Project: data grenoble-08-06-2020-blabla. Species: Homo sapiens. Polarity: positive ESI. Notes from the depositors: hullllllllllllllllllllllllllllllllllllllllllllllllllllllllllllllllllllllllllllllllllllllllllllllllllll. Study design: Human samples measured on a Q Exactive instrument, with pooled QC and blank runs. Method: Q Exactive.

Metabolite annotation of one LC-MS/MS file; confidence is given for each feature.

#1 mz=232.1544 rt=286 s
tall [> 50 %]: [85.029 [C4H5O2+],232.154 [precursor]]
medium [15–50 %]: [173.081 [C8H13O4+ (loss of C3H9N)]]
short [≤ 15 %]: [60.082 [C3H10N+],152.071]
ID: [M]+ of CAR 4:0, C11H22NO4; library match, given at the level the spectrum supports. Class: acylcarnitine.

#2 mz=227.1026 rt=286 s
tall [> 50 %]: [70.066 [C4H8N+ pyrrolinium (proline/pyrrolidine immonium)],84.045 [C4H6NO+],116.071 [C5H10NO2+]]
medium [15–50 %]: [181.097 [C9H13N2O2+ (loss of CH2O2)],227.103 [precursor]]
short [≤ 15 %]: [57.071,69.070,81.070,181.133,209.092 [C10H13N2O3+ (loss of H2O)]]
ID: Putatively PyroGlu-Pro (C10H14N2O4, [M+H]+): O=C1CCC(C(=O)N2CCCC2C(=O)O)N1. Compound class: Organic acids and derivatives / Carboxylic acids and derivatives.

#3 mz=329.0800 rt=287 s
tall [> 50 %]: [140.016 [C6H6NOS+]]
medium [15–50 %]: [84.045 [C4H6NO+],88.040 [C3H6NO2+],130.050 [C5H8NO3+],182.027 [C8H8NO2S+],200.037 [C8H10NO3S+]]
short [≤ 15 %]: [152.071 [C8H10NO2+],153.074 [C9H13S+],226.000,287.984]
ID: Ion C13H17N2O6S+, likely [M+H]+ of C13H16N2O6S; structure open. Class: Carboxylic acids and derivatives.
Ranked candidates for C13H16N2O6S [M+H]+: CC(=O)Nc1ccc(O)c(S(=O)CC(NC(C)=O)C(=O)O)c1 (in silico), p=0.14 | something else, p=0.86

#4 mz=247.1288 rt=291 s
tall [> 50 %]: [86.097 [C5H12N+],201.123 [C9H17N2O3+ (loss of CH2O2)]]
medium [15–50 %]: [70.029 [C3H4NO+],74.024 [C2H4NO2+],132.102 [C6H14NO2+],247.129 [precursor]]
short [≤ 15 %]: [88.040 [C3H6NO2+],155.118 [C8H15N2O+ (loss of C2H4O4)],212.091,229.118 [C10H17N2O4+ (loss of H2O)]]
ID: Ion C10H19N2O5+, likely [M+H]+ of C10H18N2O5; structure open.
Ranked candidates for C10H18N2O5 [M+H]+: beta-Aspartylleucine, CC(C)CC(NC(=O)CC(N)C(=O)O)C(=O)O, p=0.43 | Asp-Ile, CCC(C)C(NC(=O)C(N)CC(=O)O)C(=O)O, p=0.03 | something else, p=0.54

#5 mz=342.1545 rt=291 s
tall [> 50 %]: [85.029 [C4H5O2+],141.018 [C6H5O4+],149.096 [C10H13O+],342.155 [precursor]]
medium [15–50 %]: [73.029 [C3H5O2+],91.055 [C7H7+],113.024 [C5H5O3+],131.034 [C5H7O4+],131.086 [C10H11+],159.029 [C6H7O5+]]
ID: Ion C16H24NO7+, likely [M+NH4]+ of C16H20O7; structure open. Class: Organooxygen compounds.

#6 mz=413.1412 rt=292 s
tall [> 50 %]: [136.062,162.041,281.099 [C9H17N2O8+]]
short [≤ 15 %]: [120.066 [C4H10NO3+],413.141 [precursor]]
ID: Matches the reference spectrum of N6-Threonylcarbamoyladenosine. Formula C15H20N6O8, ion [M+H]+, structure CC(O)C(NC(=O)Nc1ncnc2c1ncn2C1OC(CO)C(O)C1O)C(=O)O. Belongs to Nucleosides, nucleotides, and analogues > Purine nucleosides.

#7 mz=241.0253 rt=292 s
tall [> 50 %]: [93.037 [C3H9OS+],241.025 [precursor]]
medium [15–50 %]: [75.027 [C3H7S+]]
short [≤ 15 %]: [55.055 [C4H7+],57.071 [C4H9+],67.055 [C5H7+],74.024 [C2H4NO2+],81.070 [C6H9+],95.086,120.012 [C3H6NO2S+]]
ID: Ion formula C7H10N2NaO4S+; adduct and structure open. This ion alone may not settle the call.

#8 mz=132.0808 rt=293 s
tall [> 50 %]: [132.081 [precursor]]
medium [15–50 %]: [86.097,117.057 [C8H7N+•]]
short [≤ 15 %]: [69.071,91.055 [C7H7+ (loss of C2H3N)],105.070 [C8H9+ (loss of HCN)],115.054 [C9H7+ (loss of NH3)],130.065]
ID: Ion formula C9H10N+; adduct and structure open. Class: Indoles and derivatives.

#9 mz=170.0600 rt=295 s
tall [> 50 %]: [170.060 [precursor]]
medium [15–50 %]: [115.054 [C9H7+ (loss of C2HNO)],142.065 [C10H8N+ (loss of CO)]]
short [≤ 15 %]: [55.935,70.959,96.951,124.087,128.951,146.961,152.071]
ID: Ion formula C11H8NO+; adduct and structure open. May be an in-source fragment.

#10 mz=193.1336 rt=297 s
tall [> 50 %]: [84.081 [C5H10N+],193.133 [precursor]]
medium [15–50 %]: [82.066 [C5H8N+],165.139 [C10H17N2+ (loss of CO)]]
short [≤ 15 %]: [67.055 [C5H7+]]
ID: Ion formula C11H17N2O+; adduct and structure open.
Ranked candidates for C11H18N2O2 [M+H-H2O]+: 2-methyl-N-(2-oxoazepan-3-yl)but-2-enamide, CC=C(C)C(=O)NC1CCCCNC1=O, p=0.17 | something else, p=0.83

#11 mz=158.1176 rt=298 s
tall [> 50 %]: [112.112 [C7H14N+ (loss of CH2O2)]]
medium [15–50 %]: [95.086 [C7H11+ (loss of CH5NO2)],125.003]
short [≤ 15 %]: [56.050 [C3H6N+],69.071 [C5H9+ (loss of C3H7NO2)],74.024 [C2H4NO2+ (loss of C6H12)],78.998,97.008,106.992,158.117 [precursor]]
ID: Ion formula C8H16NO2+; adduct and structure open. Class: Carboxylic acids and derivatives.
Ranked candidates for C8H15NO2 [M+H]+: 2-aminooct-5-enoic acid, CCC=CCCC(N)C(=O)O, p=0.28 | 5-propylpyrrolidine-2-carboxylic acid, CCCC1CCC(C(=O)O)N1, p=0.04 | something else, p=0.68

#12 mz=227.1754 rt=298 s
tall [> 50 %]: [100.112 [C6H14N+],227.175 [precursor]]
medium [15–50 %]: [209.165 [C12H21N2O+ (loss of H2O)]]
short [≤ 15 %]: [55.055 [C4H7+],83.086 [C6H11+]]
ID: Ion formula C12H23N2O2+; adduct and structure open.

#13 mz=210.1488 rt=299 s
tall [> 50 %]: [164.143 [C11H18N+ (loss of CH2O2)],210.149 [precursor]]
medium [15–50 %]: [84.081 [C5H10N+]]
short [≤ 15 %]: [87.045 [C4H7O2+],99.044 [C5H7O2+],110.097 [C7H12N+],136.076,164.070,168.027,182.117]
ID: Ion formula C12H20NO2+; adduct and structure open.

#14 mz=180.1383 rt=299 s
tall [> 50 %]: [91.055 [C7H7+ (loss of C4H11NO)],149.096 [C10H13O+ (loss of CH5N)]]
medium [15–50 %]: [56.966,57.034 [C3H5O+],107.050 [C7H7O+ (loss of C4H11N)],131.086 [C10H11+ (loss of CH7NO)]]
short [≤ 15 %]: [96.996,105.070 [C8H9+ (loss of C3H9NO)],134.096 [C9H12N+ (loss of C2H6O)],162.128 [C11H16N+ (loss of H2O)]]
ID: Ion formula C11H18NO+; adduct and structure open. Class: Benzene and substituted derivatives.

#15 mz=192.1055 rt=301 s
tall [> 50 %]: [69.071 [C5H9+],115.076 [C6H11O2+ (loss of C2H7NS)],175.079 [C8H15O2S+ (loss of NH3)]]
medium [15–50 %]: [61.011 [C2H5S+],73.065 [C4H9O+],97.065 [C6H9O+ (loss of C2H9NOS)]]
short [≤ 15 %]: [87.027 [C4H7S+],128.107 [C7H14NO+ (loss of CH4OS)]]
ID: Ion formula C8H18NO2S+; adduct and structure open.
Ranked candidates for C8H17NO2S [M+H]+: 6-(2-aminoethylsulfanyl)hexanoic acid, NCCSCCCCCC(=O)O, p=0.44 | something else, p=0.56

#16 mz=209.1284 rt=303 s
tall [> 50 %]: [209.128 [precursor]]
medium [15–50 %]: [84.081 [C5H10N+],98.060 [C5H8NO+]]
short [≤ 15 %]: [55.055 [C4H7+],70.066 [C4H8N+],83.050 [C5H7O+],94.066 [C6H8N+],109.029 [C6H5O2+],126.055 [C6H8NO2+ (loss of C5H9N)],181.134 [C10H17N2O+ (loss of CO)]]
ID: Ion formula C11H17N2O2+; adduct and structure open.

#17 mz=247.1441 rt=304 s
tall [> 50 %]: [60.082 [C3H10N+ protonated trimethylamine],146.060 [C9H8NO+],188.070 [C11H10NO2+ (loss of C3H9N)]]
short [≤ 15 %]: [85.029,118.065 [C8H8N+],144.081 [C10H10N+],170.060,247.144 [precursor]]
ID: Hypaphorine, C[N+](C)(C)C(Cc1c[nH]c2ccccc12)C(=O)O; C14H19N2O2, [M]+. No standard was run. Class: Carboxylic acids and derivatives.
Ranked candidates for C14H19N2O2 [M]+: Hypaphorine, C[N+](C)(C)C(Cc1c[nH]c2ccccc12)C(=O)O, p=0.90 | something else, p=0.10

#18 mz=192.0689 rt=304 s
tall [> 50 %]: [98.060 [C5H8NO+ (loss of C2H6O2S)],104.053 [C4H10NS+ (loss of C3H4O3)],144.065 [C6H10NO3+ (loss of CH4S)],150.058 [C5H12NO2S+ (loss of C2H2O)]]
medium [15–50 %]: [56.050 [C3H6N+],61.011 [C2H5S+],69.071,133.032 [C5H9O2S+ (loss of C2H5NO)],146.063 [C6H12NOS+ (loss of CH2O2)],175.079]
ID: [M+H]+, C7H13NO3S, CSCCC(NC(C)=O)C(=O)O, N-acetyl-dl-methionine [level 2] Could also be CCCC(=O)NC(CS)C(=O)O. Class: Carboxylic acids and derivatives.

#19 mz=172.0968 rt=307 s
tall [> 50 %]: [126.091 [C7H12NO+ (loss of CH2O2)]]
medium [15–50 %]: [148.977,172.097 [precursor]]
short [≤ 15 %]: [70.029 [C3H4NO+],89.940,98.097 [C6H12N+ (loss of C2H2O3)],107.951,108.081 [C7H10N+ (loss of CH2O2 + H2O)],125.961,130.966]
ID: Ion formula C8H14NO3+; adduct and structure open.

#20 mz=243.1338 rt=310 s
tall [> 50 %]: [84.045 [C4H6NO+],130.050 [C5H8NO3+]]
medium [15–50 %]: [69.071 [C5H9+],86.097 [C5H12N+],129.066 [C5H9N2O2+],132.102 [C6H14NO2+],147.076 [C5H11N2O3+ (loss of C6H8O)],197.128 [C10H17N2O2+ (loss of CH2O2)],226.107 [C11H16NO4+ (loss of NH3)],243.135 [precursor]]
ID: Ion formula C11H19N2O4+; adduct and structure open. Class: Carboxylic acids and derivatives.

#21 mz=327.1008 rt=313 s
tall [> 50 %]: [140.016 [C6H6NOS+],166.032 [C8H8NOS+],208.042 [C10H10NO2S+],327.101 [precursor]]
medium [15–50 %]: [182.027 [C8H8NO2S+],285.090,295.074]
short [≤ 15 %]: [84.045 [C4H6NO+],144.065 [C6H10NO3+],176.037]
ID: Ion C14H19N2O5S+, likely [M+H]+ of C14H18N2O5S; structure open. Class: Carboxylic acids and derivatives.
Ranked candidates for C14H18N2O5S [M+H]+: COC(=O)C(CSc1cc(NC(C)=O)ccc1O)NC(C)=O (in silico), p=0.22 | something else, p=0.78

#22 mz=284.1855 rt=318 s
tall [> 50 %]: [85.029 [C4H5O2+],284.185 [precursor]]
short [≤ 15 %]: [60.082 [C3H10N+],81.071,95.086 [C7H11+],123.081 [C8H11O+],225.112 [C12H17O4+ (loss of C3H9N)]]
ID: Fragments are those of a acylcarnitine. Mass fits CAR 8:2, C15H25NO4, as [M+H]+.

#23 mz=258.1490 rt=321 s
tall [> 50 %]: [212.143 [C15H18N+ (loss of CH2O2)],258.149 [precursor]]
short [≤ 15 %]: [62.982,81.070 [C6H9+],85.029 [C4H5O2+],91.055 [C7H7+],93.070 [C7H9+],110.097 [C7H12N+],194.019,240.123]
ID: Ion formula C16H20NO2+; adduct and structure open.

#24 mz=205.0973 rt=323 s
tall [> 50 %]: [146.060 [C9H8NO+ (loss of C2H5NO)],188.070 [C11H10NO2+ (loss of NH3)]]
medium [15–50 %]: [118.065 [C8H8N+ (loss of C3H5NO2)]]
short [≤ 15 %]: [96.951,132.081 [C9H10N+ (loss of C2H3NO2)],144.081 [C10H10N+ (loss of CH3NO2)],159.092 [C10H11N2+ (loss of CH2O2)],170.060]
ID: Putatively Tryptophan (C11H12N2O2, [M+H]+): NC(Cc1c[nH]c2ccccc12)C(=O)O The spectrum does not separate it from O=C(O)CNCc1c[nH]c2ccccc12. Belongs to Indoles and derivatives.

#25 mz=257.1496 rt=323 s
tall [> 50 %]: [130.050 [C5H8NO3+],257.149 [precursor]]
medium [15–50 %]: [55.055 [C4H7+],83.086 [C6H11+],84.045 [C4H6NO+],111.081 [C7H11O+],129.066 [C5H9N2O2+],147.076 [C5H11N2O3+],240.123 [C12H18NO4+ (loss of NH3)]]
short [≤ 15 %]: [128.107 [C7H14NO+]]
ID: Ion C12H21N2O4+, likely [M+H]+ of C12H20N2O4; structure open. Class: Carboxylic acids and derivatives.
Ranked candidates for C12H20N2O4 [M+H]+: N(2)-[(2E)-3-methylhex-2-enoyl]-glutamine, CCCC(C)=CC(=O)NC(CCC(N)=O)C(=O)O, p=0.17 | 5-amino-2-(hept-2-enoylamino)-5-oxopentanoic acid, CCCCC=CC(=O)NC(CCC(N)=O)C(=O)O (in silico), p=0.06 | something else, p=0.77

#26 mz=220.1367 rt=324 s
tall [> 50 %]: [97.102 [C7H13+],125.096 [C8H13O+ (loss of C2H9NOS)],203.110 [C10H19O2S+ (loss of NH3)]]
medium [15–50 %]: [55.055 [C4H7+],61.011 [C2H5S+],83.086 [C6H11+],143.107 [C8H15O2+ (loss of C2H7NS)]]
short [≤ 15 %]: [81.071 [C6H9+],107.086 [C8H11+],144.044]
ID: Ion formula C10H22NO2S+; adduct and structure open. Class: Lactones.

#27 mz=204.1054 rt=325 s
tall [> 50 %]: [100.113 [C6H14N+],187.079 [C9H15O2S+ (loss of NH3)],204.105 [precursor]]
medium [15–50 %]: [55.055 [C4H7+],58.996 [C2H3S+],81.070 [C6H9+],85.029 [C4H5O2+],86.097 [C5H12N+],86.990 [C3H3OS+],158.100 [C8H16NS+ (loss of CH2O2)]]
ID: Ion C9H18NO2S+, likely [M+H]+ of C9H17NO2S; structure open. Class: Carboxylic acids and derivatives.
Ranked candidates for C9H17NO2S [M+H]+: 2-pentyl-1,3-thiazolidine-4-carboxylic acid, CCCCCC1NC(C(=O)O)CS1, p=0.27 | 2-pentan-2-yl-1,3-thiazolidine-4-carboxylic acid, CCCC(C)C1NC(C(=O)O)CS1, p=0.12 | CC(C)CCC1NC(C(=O)O)CS1 (in silico), p=0.04 | CCC(C)CC1NC(C(=O)O)CS1 (in silico), p=0.03 | something else, p=0.54

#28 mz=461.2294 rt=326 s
tall [> 50 %]: [207.091 [C14H11N2+],461.229 [precursor]]
short [≤ 15 %]: [180.080 [C13H10N+],205.076,206.084,227.139 [C9H17N5O2+•]]
ID: Ion formula C25H29N6O3+; adduct and structure open. Class: Benzene and substituted derivatives.

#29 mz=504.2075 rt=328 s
tall [> 50 %]: [197.081 [C10H13O4+],293.138]
short [≤ 15 %]: [151.076 [C9H11O2+],153.055 [C8H9O3+],154.062,169.086 [C9H13O3+],182.057,185.081 [C9H13O4+],311.148,504.207 [precursor]]
ID: Ion C22H34NO12+, likely [M+NH4]+ of C22H30O12; structure open.

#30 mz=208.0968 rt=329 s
tall [> 50 %]: [120.081 [C8H10N+ phenylalanine immonium]]
medium [15–50 %]: [162.091 [C10H12NO+ (loss of CH2O2)],166.086 [C9H12NO2+ (loss of C2H2O)]]
short [≤ 15 %]: [84.960,143.997,149.060 [C9H9O2+ (loss of C2H5NO)],174.985,184.969]
ID: Putatively N-acetylphenylalanine (C11H13NO3, [M+H]+): CC(=O)NC(Cc1ccccc1)C(=O)O. Belongs to Organic acids and derivatives / Carboxylic acids and derivatives.

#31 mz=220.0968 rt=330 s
tall [> 50 %]: [105.070 [C8H9+],174.091 [C11H12NO+ (loss of CH2O2)],220.097 [precursor]]
medium [15–50 %]: [146.096 [C10H12N+ (loss of C2H2O3)],156.081 [C11H10N+ (loss of CH2O2 + H2O)]]
short [≤ 15 %]: [103.055 [C8H7+],107.049 [C7H7O+],120.081 [C8H10N+],129.070 [C10H9+ (loss of C2H5NO3)],130.065 [C9H8N+ (loss of C3H6O3)]]
ID: Ion formula C12H14NO3+; adduct and structure open. Class: Carboxylic acids and derivatives.

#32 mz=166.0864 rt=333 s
tall [> 50 %]: [120.081 [C8H10N+ (loss of CH2O2)],124.076 [C7H10NO+ (loss of C2H2O)],166.086 [precursor]]
short [≤ 15 %]: [84.960,92.050,93.058,103.055 [C8H7+ (loss of CH5NO2)],142.967]
ID: Ion formula C9H12NO2+; adduct and structure open. Class: Carboxylic acids and derivatives. May be an in-source fragment.

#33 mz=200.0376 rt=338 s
tall [> 50 %]: [200.037 [precursor]]
short [≤ 15 %]: [110.060 [C6H8NO+ (loss of C2H2O2S)],128.951,138.055 [C7H8NO2+ (loss of CH2OS)],146.961,153.996 [C6H4NO2S+ (loss of C2H6O)],156.011 [C6H6NO2S+ (loss of C2H4O)],167.003 [C7H5NO2S+•],168.065 [C8H10NO3+ (loss of S)],182.027 [C8H8NO2S+ (loss of H2O)]]
ID: Ion formula C8H10NO3S+; adduct and structure open.

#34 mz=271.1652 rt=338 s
tall [> 50 %]: [84.045 [C4H6NO+],130.050 [C5H8NO3+]]
medium [15–50 %]: [55.055 [C4H7+],97.102 [C7H13+],101.071 [C4H9N2O+],125.096 [C8H13O+],129.066 [C5H9N2O2+],147.076 [C5H11N2O3+],271.167 [precursor]]
short [≤ 15 %]: [83.061 [C4H7N2+]]
ID: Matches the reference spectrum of FA 8:1 amide of glutamine: C13H22N2O4, ion [M+H]+. Compound class: N-acyl amide.

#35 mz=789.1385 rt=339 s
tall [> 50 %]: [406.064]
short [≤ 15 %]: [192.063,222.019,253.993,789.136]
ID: Ion formula C32H30F4N6NaO8S2+; adduct and structure open. Class: Benzimidazoles.

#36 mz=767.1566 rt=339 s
tall [> 50 %]: [138.055 [C7H8NO2+],200.037,384.082]
medium [15–50 %]: [153.078]
short [≤ 15 %]: [122.060 [C7H8NO+],152.070,154.050]
ID: Ion formula C32H31F4N6O8S2+; adduct and structure open. This ion alone may not settle the call.

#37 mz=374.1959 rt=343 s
tall [> 50 %]: [131.086 [C10H11+],195.065 [C10H11O4+]]
medium [15–50 %]: [91.055 [C7H7+],154.063 [C8H10O3+•],343.153,374.196 [precursor]]
short [≤ 15 %]: [85.029 [C4H5O2+],152.047,169.086 [C9H13O3+],213.076 [C10H13O5+]]
ID: Ion formula C21H28NO5+; adduct and structure open. Class: Benzene and substituted derivatives.

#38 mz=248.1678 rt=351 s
tall [> 50 %]: [231.141 [C12H23O2S+ (loss of NH3)]]
medium [15–50 %]: [61.011 [C2H5S+],69.071 [C5H9+],135.117 [C10H15+],153.127 [C10H17O+ (loss of C2H9NOS)]]
short [≤ 15 %]: [93.070 [C7H9+],95.086 [C7H11+],97.065 [C6H9O+],107.086 [C8H11+],171.138 [C10H19O2+ (loss of C2H7NS)]]
ID: Ion formula C12H26NO2S+; adduct and structure open.
